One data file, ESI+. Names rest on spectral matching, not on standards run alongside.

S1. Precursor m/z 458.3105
67.0549 90 = C5H7+
79.0547 89 = C6H7+
81.0704 100 = C6H9+
91.0546 65 = C7H7+
93.0703 94 = C7H9+
95.0859 82 = C7H11+
97.0288 47 = C5H5O2+
105.0701 46 = C8H9+
107.0857 55 = C8H11+
121.1012 58 = C9H13+
C24H44NO7+; most likely C24H40O7 as [M+NH4]+. No structure assigned. Collision energy 27.5.

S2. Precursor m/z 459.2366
55.0550 23 = C4H7+
79.0548 30 = C6H7+
83.0497 100 = C5H7O+
91.0547 52 = C7H7+
93.0703 85 = C7H9+
111.0443 62 = C6H7O2+
119.0856 49 = C9H11+
121.1012 46 = C9H13+
147.0802 27 = C10H11O+
149.0959 21 = C10H13O+
Best ion formula, uncertain: C26H35O7+. Collision energy 27.5.

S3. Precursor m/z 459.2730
55.0550 59 = C4H7+
79.0548 62 = C6H7+
83.0497 82 = C5H7O+
91.0546 67 = C7H7+
93.0703 77 = C7H9+
117.0699 56 = C9H9+
119.0856 51 = C9H11+
215.1428 80 = C15H19O+
441.2634 78 = C27H37O5+ (H2O lost)
459.2743 100 = C27H39O6+ precursor
Composition C27H39O6+; not identified further. Collision energy 27.5.

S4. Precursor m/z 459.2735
55.0550 33 = C4H7+
67.0549 31 = C5H7+
79.0548 31 = C6H7+
81.0704 31 = C6H9+
91.0546 28 = C7H7+
97.1015 29 = C7H13+
117.0699 36 = C9H9+
215.1425 54 = C15H19O+
441.2633 45 = C27H37O5+ (H2O lost)
459.2733 100 = C27H39O6+ precursor
Composition C27H39O6+; not identified further. Collision energy 27.5.

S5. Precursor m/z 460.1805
69.0342 24 = C4H5O+
85.0289 65 = C4H5O2+
87.0081 25 = C3H3O3+
97.0287 25 = C5H5O2+
105.0185 27 = C3H5O4+
109.0286 26 = C6H5O2+
127.0389 50 = C6H7O3+
145.0493 26 = C6H9O4+
154.0622 24 = C8H10O3+•
195.1013 100 = C11H15O3+
C20H30NO11+; most likely C20H26O11 as [M+NH4]+. No structure assigned. Collision energy 27.5.
Ranked candidates for C20H26O11 [M+NH4]+: 0.11 C=CCc1cc(OC)c(OC2OC(COC(=O)CC(=O)O)C(O)C(O)C2O)c(OC)c1 (in silico) | 0.89 none of these

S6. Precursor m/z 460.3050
94.0655 18 = C6H8N+
108.0810 18 = C7H10N+
122.0601 61 = C7H8NO+
136.0756 32 = C8H10NO+
138.0912 9 = C8H12NO+
154.0860 13 = C8H12NO2+
164.0704 17 = C9H10NO2+
182.0810 100 = C9H12NO3+
200.0914 25 = C9H14NO4+
460.3051 8 = C27H42NO5+ precursor
Best ion formula, uncertain: C27H42NO5+. Collision energy 27.5.

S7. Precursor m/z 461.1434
69.0343 5 = C4H5O+
69.0706 4
85.0290 8 = C4H5O2+
95.0860 3
97.0289 4 = C5H5O2+
107.0494 85 = C7H7O+
177.1637 5
193.0495 39 = C10H9O4+
299.0910 100 = C17H15O5+
300.0938 5
C23H25O10+; most likely C23H24O10 as [M+H]+. No structure assigned. Collision energy 27.5.
Ranked candidates for C23H24O10 [M+H]+: 0.05 O=C1C=C(c2ccc(O)cc2OC2OC(CO)C(O)C(O)C2O)C(Cc2ccc(O)cc2)O1 | 0.05 O=c1cc(CCc2ccc(O)cc2)oc2c(OC3OC(CO)C(O)C(O)C3O)ccc(O)c12 (in silico) | 0.03 O=c1cc(CCc2ccc(O)cc2)oc2cc(OC3OC(CO)C(O)C(O)C3O)cc(O)c12 | 0.87 none of these

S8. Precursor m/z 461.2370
69.0705 10 = C5H9+
81.0704 11 = C6H9+
93.0703 10 = C7H9+
95.0859 22 = C7H11+
99.0807 20 = C6H11O+
107.0856 23 = C8H11+
121.1012 43 = C9H13+
177.1635 100 = C13H21+
195.1741 24 = C13H23O+
213.1845 50 = C13H25O2+
Composition C22H37O10+; not identified further. Collision energy 27.5.

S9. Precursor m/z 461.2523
79.0548 28 = C6H7+
81.0705 23 = C6H9+
83.0496 69 = C5H7O+
91.0546 30 = C7H7+
93.0703 100 = C7H9+
105.0701 30 = C8H9+
107.0856 26 = C8H11+
111.0442 36 = C6H7O2+
119.0856 25 = C9H11+
121.1012 72 = C9H13+
Composition C26H37O7+; not identified further. Collision energy 27.5.

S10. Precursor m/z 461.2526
55.0550 20 = C4H7+
79.0548 22 = C6H7+
83.0497 68 = C5H7O+
91.0546 27 = C7H7+
93.0703 100 = C7H9+
105.0702 22 = C8H9+
111.0442 43 = C6H7O2+
119.0857 25 = C9H11+
121.1012 75 = C9H13+
149.0959 20 = C10H13O+
Composition C26H37O7+; not identified further. Collision energy 27.5.

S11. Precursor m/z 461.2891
67.0549 59 = C5H7+
79.0548 62 = C6H7+
81.0704 59 = C6H9+
91.0546 76 = C7H7+
93.0703 65 = C7H9+
105.0701 60 = C8H9+
129.0699 58 = C10H9+
131.0854 63 = C10H11+
443.2786 100 = C27H39O5+ (H2O lost)
461.2889 93 = C27H41O6+ precursor
Composition C27H41O6+; not identified further. Collision energy 27.5.

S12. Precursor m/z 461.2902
79.0548 55 = C6H7+
81.0704 56 = C6H9+
83.0497 59 = C5H7O+
91.0547 79 = C7H7+
93.0703 100 = C7H9+
121.1012 61 = C9H13+
131.0855 53 = C10H11+
369.2419 56 = C24H33O3+ (C3H8O3 lost)
443.2804 73 = C27H39O5+ (H2O lost)
461.2905 83 = C27H41O6+ precursor
Composition C27H41O6+; not identified further. Collision energy 27.5.

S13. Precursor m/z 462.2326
69.0342 3
85.0289 8 = C4H5O2+
89.0602 69 = C4H9O2+
133.0859 33 = C6H13O3+
138.0547 9
177.1119 11 = C8H17O4+
179.1064 4
247.1328 8 = C15H19O3+
265.1431 31 = C15H21O4+
283.1748 100 = C12H27O7+
C21H36NO10+; most likely C21H32O10 as [M+NH4]+. No structure assigned. Collision energy 27.5.

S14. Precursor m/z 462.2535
69.0340 2
85.0288 6 = C4H5O2+
89.0601 71 = C4H9O2+
97.0287 2
133.0858 32 = C6H13O3+
177.1119 13 = C8H17O4+
195.1225 2
247.1323 2
265.1430 10
283.1746 100 = C12H27O7+
C18H40NO12+; most likely C18H36O12 as [M+NH4]+. No structure assigned. Likely class: Organooxygen compounds. Collision energy 27.5.
Ranked candidates for C18H36O12 [M+NH4]+: 0.20 OCCOCCOCCOCCOCCOCCOC1OC(CO)C(O)C(O)C1O (in silico) | 0.80 none of these

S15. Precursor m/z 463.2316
69.0342 39 = C4H5O+
79.0548 22 = C6H7+
91.0546 47 = C7H7+
93.0703 100 = C7H9+
97.0287 57 = C5H5O2+
105.0702 21 = C8H9+
119.0856 65 = C9H11+
121.1012 57 = C9H13+
147.0803 28 = C10H11O+
149.0959 23 = C10H13O+
Best ion formula, uncertain: C25H35O8+. Collision energy 27.5.

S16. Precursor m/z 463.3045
67.0549 46 = C5H7+
79.0548 39 = C6H7+
81.0704 48 = C6H9+
91.0547 49 = C7H7+
93.0703 41 = C7H9+
105.0702 49 = C8H9+
131.0854 38 = C10H11+
389.2680 39 = C24H37O4+ (C3H6O2 lost)
445.2940 100 = C27H41O5+ (H2O lost)
463.3046 57 = C27H43O6+ precursor
Composition C27H43O6+; not identified further. Collision energy 27.5.

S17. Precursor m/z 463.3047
67.0549 61 = C5H7+
79.0548 53 = C6H7+
81.0704 61 = C6H9+
91.0546 66 = C7H7+
93.0703 50 = C7H9+
105.0701 62 = C8H9+
131.0854 56 = C10H11+
389.2681 54 = C24H37O4+ (C3H6O2 lost)
445.2940 100 = C27H41O5+ (H2O lost)
463.3047 77 = C27H43O6+ precursor
Composition C27H43O6+; not identified further. Collision energy 27.5.

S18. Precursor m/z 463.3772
57.0707 49 = C4H9+
69.0706 75 = C5H9+
71.0862 39 = C5H11+
81.0704 39 = C6H9+
83.0861 47 = C6H11+
95.0859 35 = C7H11+
105.0701 34 = C8H9+
107.0857 40 = C8H11+
357.3513 38 = C26H45+
445.3670 100 = C29H49O3+ (H2O lost)
Composition C29H51O4+; not identified further. Collision energy 27.5.
Ranked candidates for C29H50O4 [M+H]+: 0.11 Alpha-Tocospiro A, CC(=O)C1(O)C(C)=C(C)C(=O)C12CCC(C)(CCCC(C)CCCC(C)CCCC(C)C)O2 | 0.07 CC1=C2CCC(C)(CCCC(C)CCCC(C)CCCC(C)C)OC23OC3(C)C(C)(O)C1=O | 0.04 CC1=C(CCC(C)(O)CCCC(C)CCCC(C)CCCC(C)C)C(=O)C2(C)OC2(C)C1=O | 0.04 CC1=C(C)C(=O)C2(CCC(C)(O)CCCC(C)CCCC(C)CCCC(C)C)OC2(C)C1=O | 0.74 none of these

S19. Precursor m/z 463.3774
57.0707 37 = C4H9+
69.0706 30 = C5H9+
71.0862 31 = C5H11+
81.0705 20 = C6H9+
83.0860 21 = C6H11+
95.0859 18 = C7H11+
127.0753 41 = C7H11O2+
139.0752 100 = C8H11O2+
445.3672 76 = C29H49O3+ (H2O lost)
463.3777 92 = C29H51O4+ precursor
Composition C29H51O4+; not identified further. Collision energy 27.5.

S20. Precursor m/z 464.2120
85.0289 5 = C4H5O2+
107.0857 5 = C8H11+
111.0442 25 = C6H7O2+
125.0597 8 = C7H9O2+
127.0387 4 = C6H7O3+
135.1167 5 = C10H15+
145.1010 5 = C11H13+
163.1114 8 = C11H15O+
181.1219 100 = C11H17O2+
199.1328 9 = C11H19O3+
C20H34NO11+; most likely C20H30O11 as [M+NH4]+. No structure assigned. Collision energy 27.5.

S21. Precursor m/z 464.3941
57.0707 100 = C4H9+
59.0499 48 = C3H7O+
71.0862 100 = C5H11+
81.0704 14 = C6H9+
85.1017 90 = C6H13+
91.0547 13 = C7H7+
115.0754 35 = C6H11O2+
117.0912 15 = C6H13O2+
199.2053 23 = C13H27O+
257.2471 30 = C16H33O2+
C25H54NO6+; most likely C25H50O6 as [M+NH4]+. No structure assigned. Collision energy 27.5.

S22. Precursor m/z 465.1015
69.0343 3 = C4H5O+
81.0340 2 = C5H5O+
85.0289 10 = C4H5O2+
97.0287 4 = C5H5O2+
137.0230 4 = C7H5O3+
153.0178 4 = C7H5O4+
165.0181 2 = C8H5O4+
229.0491 4 = C13H9O4+
257.0443 2 = C14H9O5+
303.0492 100 = C15H11O7+
Neutral formula C21H20O12 ([M+H]+); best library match Hyperoside, SMILES O=c1c(OC2OC(CO)C(O)C(O)C2O)c(-c2ccc(O)c(O)c2)oc2cc(O)cc(O)c12. The isomer Isoquercitroside (O=c1c(OC2OC(C(O)CO)C(O)C2O)c(-c2ccc(O)c(O)c2)oc2cc(O)cc(O)c12) fits about as well. Collision energy 27.5.

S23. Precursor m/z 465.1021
69.0342 7 = C4H5O+
85.0289 16 = C4H5O2+
97.0287 5 = C5H5O2+
127.0388 5 = C6H7O3+
137.0231 4 = C7H5O3+
153.0179 5 = C7H5O4+
229.0491 4 = C13H9O4+
257.0436 3
303.0491 100 = C15H11O7+
465.1024 3 = C21H21O12+ precursor
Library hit: Hyperoside; C21H20O12; [M+H]+; O=c1c(OC2OC(CO)C(O)C(O)C2O)c(-c2ccc(O)c(O)c2)oc2cc(O)cc(O)c12. Alternative with the same formula: Isoquercitroside (O=c1c(OC2OC(C(O)CO)C(O)C2O)c(-c2ccc(O)c(O)c2)oc2cc(O)cc(O)c12). Collision energy 27.5.

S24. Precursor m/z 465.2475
69.0342 24 = C4H5O+
79.0548 16 = C6H7+
91.0547 25 = C7H7+
93.0703 100 = C7H9+
97.0288 48 = C5H5O2+
105.0702 13 = C8H9+
119.0856 50 = C9H11+
121.1013 65 = C9H13+
149.0961 18 = C10H13O+
303.0492 13
Composition C25H37O8+; not identified further. Collision energy 27.5.

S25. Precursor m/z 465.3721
81.0704 79 = C6H9+
93.0703 43 = C7H9+
95.0859 54 = C7H11+
105.0701 41 = C8H9+
107.0857 64 = C8H11+
109.1014 33 = C8H13+
119.0856 49 = C9H11+
121.1013 44 = C9H13+
159.1166 35 = C12H15+
465.3719 100 = C32H49O2+ precursor
Composition C32H49O2+; not identified further. Collision energy 27.5.

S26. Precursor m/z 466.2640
67.0549 20 = C5H7+
69.0706 8 = C5H9+
79.0549 14 = C6H7+
81.0704 53 = C6H9+
93.0703 23 = C7H9+
95.0860 12 = C7H11+
107.0857 12 = C8H11+
121.1013 8 = C9H13+
149.1324 16 = C11H17+
269.1743 100 = C15H25O4+
C21H40NO10+; most likely C21H36O10 as [M+NH4]+. No structure assigned. Collision energy 27.5.

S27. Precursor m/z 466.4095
57.0707 100 = C4H9+
59.0499 60 = C3H7O+
71.0862 80 = C5H11+
85.1017 61 = C6H13+
99.1171 15 = C7H15+
117.0912 19 = C6H13O2+
155.1792 11 = C11H23+
213.2209 21 = C14H29O+
271.2628 19
449.3831 11 = C25H53O6+ (NH3 lost)
C25H56NO6+; most likely C25H52O6 as [M+NH4]+. No structure assigned. Collision energy 27.5.
Ranked candidates for C25H52O6 [M+NH4]+: 0.17 CCCCCCCCCCOC(C)COC(C)COC(C)COC(C)COC(C)CO | 0.16 CCCCCCCCCCOCC(C)OCC(C)OCC(C)OCC(C)OCC(C)O (in silico) | 0.67 none of these

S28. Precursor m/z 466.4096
57.0707 100 = C4H9+
59.0499 88 = C3H7O+
71.0862 96 = C5H11+
85.1017 91 = C6H13+
99.1172 15 = C7H15+
117.0911 33 = C6H13O2+
141.1635 11 = C10H21+
199.2054 28 = C13H27O+
257.2470 39
449.3830 16 = C25H53O6+ (NH3 lost)
C25H56NO6+; most likely C25H52O6 as [M+NH4]+. No structure assigned. Likely class: Organooxygen compounds. Collision energy 27.5.
Ranked candidates for C25H52O6 [M+NH4]+: 0.17 CCCCCCCCCCOC(C)COC(C)COC(C)COC(C)COC(C)CO | 0.16 CCCCCCCCCCOCC(C)OCC(C)OCC(C)OCC(C)OCC(C)O (in silico) | 0.67 none of these

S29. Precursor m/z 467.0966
91.0546 8 = C7H7+
95.0495 19 = C6H7O+
119.0492 24 = C8H7O+
123.0440 35 = C7H7O2+
147.0438 13 = C9H7O2+
153.0180 18 = C7H5O4+
165.0545 8 = C9H9O3+
302.0415 22 = C15H10O7+•
303.0493 62 = C15H11O7+
467.0965 100 = C24H19O10+ precursor
C24H19O10+; most likely C24H18O10 as [M+H]+. No structure assigned. Likely class: Flavonoids. Collision energy 27.5.
Ranked candidates for C24H18O10 [M+H]+: 0.26 O=c1c(O)c(-c2ccc3c(c2)OC(c2ccc(O)c(O)c2)C(CO)O3)oc2cc(O)cc(O)c12 | 0.74 none of these

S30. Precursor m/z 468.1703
69.0342 27 = C4H5O+
73.0291 32 = C3H5O2+
84.0449 19 = C4H6NO+
97.0287 36 = C5H5O2+
115.0390 21 = C5H7O3+
126.0549 40 = C6H8NO2+
138.0547 90 = C7H8NO2+
168.0653 28 = C8H10NO3+
186.0759 22 = C8H12NO4+
204.0863 100 = C8H14NO5+
Composition C18H30NO13+; not identified further. Collision energy 27.5.

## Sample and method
Species named by the depositors: Pithecellobium dulce
MS platform: Q Exactive
Study: Reference metabolome of Pithecellobium dulce, several tissues, redundant spectra removed
